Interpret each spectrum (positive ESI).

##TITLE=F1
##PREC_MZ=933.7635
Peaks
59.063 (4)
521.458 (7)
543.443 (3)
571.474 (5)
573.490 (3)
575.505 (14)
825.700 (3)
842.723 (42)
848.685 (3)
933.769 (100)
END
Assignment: No annotation. Retention 9.8 min.

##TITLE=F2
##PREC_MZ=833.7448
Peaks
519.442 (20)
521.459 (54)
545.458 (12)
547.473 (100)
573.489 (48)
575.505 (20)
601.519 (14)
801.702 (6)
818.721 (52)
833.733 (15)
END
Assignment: No confident match or formula. Retention 9.8 min.

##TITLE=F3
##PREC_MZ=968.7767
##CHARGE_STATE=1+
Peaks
203.180 (3) [C15H23+]
269.228 (3) [C20H29+]
337.276 (10) [C21H37O3+]
599.505 (6) [C39H67O4+]
621.493 (4)
623.505 (59) [C41H67O4+]
647.505 (19) [C43H67O4+]
927.747 (5) [C61H99O6+ (loss of C2H3N)]
944.775 (8)
968.774 (100) [C63H102NO6+ (precursor)]
END
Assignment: triacylglycerol; TG 60:12; C63H98O6; [M+NH4]+. Retention 9.9 min.

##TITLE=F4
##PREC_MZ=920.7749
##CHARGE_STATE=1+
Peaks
337.275 (8) [C21H37O3+]
573.489 (21) [C37H65O4+]
599.503 (61) [C39H67O4+]
601.519 (19) [C39H69O4+]
621.489 (10) [C41H65O4+]
623.504 (37) [C41H67O4+]
625.521 (10) [C41H69O4+]
649.521 (7) [C43H69O4+]
903.746 (33) [C59H99O6+ (loss of NH3)]
920.771 (100) [C59H102NO6+ (precursor)]
END
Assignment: Lipid: TG 56:8 (C59H98O6, [M+NH4]+). Sum composition; the individual chains are not resolved. Retention 10.0 min.

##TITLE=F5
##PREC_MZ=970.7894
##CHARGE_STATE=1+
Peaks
337.275 (3) [C21H37O3+]
339.290 (6) [C21H39O3+]
623.504 (20) [C41H67O4+]
625.519 (30) [C41H69O4+]
649.519 (41) [C43H69O4+]
671.504 (7) [C45H67O4+]
673.519 (4) [C45H69O4+]
953.762 (14) [C63H101O6+ (loss of NH3)]
961.800 (3)
970.786 (100) [C63H104NO6+ (precursor)]
END
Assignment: Lipid: TG 60:11 (C63H100O6, [M+NH4]+). Only the total of carbons and double bonds is known. Retention 10.0 min.

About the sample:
Organism or sample type: Mus musculus
Study design: Agouti mouse dams were fed control, Mediterranean or western diets before and during pregnancy and lactation. Plasma lipidomics of offspring at about 10 months of age tests whether prenatal diet changes lipid composition and metabolic risk.
Treatment: western diet (maternal)
Method: QTOF positive mode
Time: 10.5 months of age
Material: plasma
Title: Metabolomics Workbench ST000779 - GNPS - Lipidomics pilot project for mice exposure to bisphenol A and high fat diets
Tags: Metabolomics Workbench, ST000779, MS analysis
MassIVE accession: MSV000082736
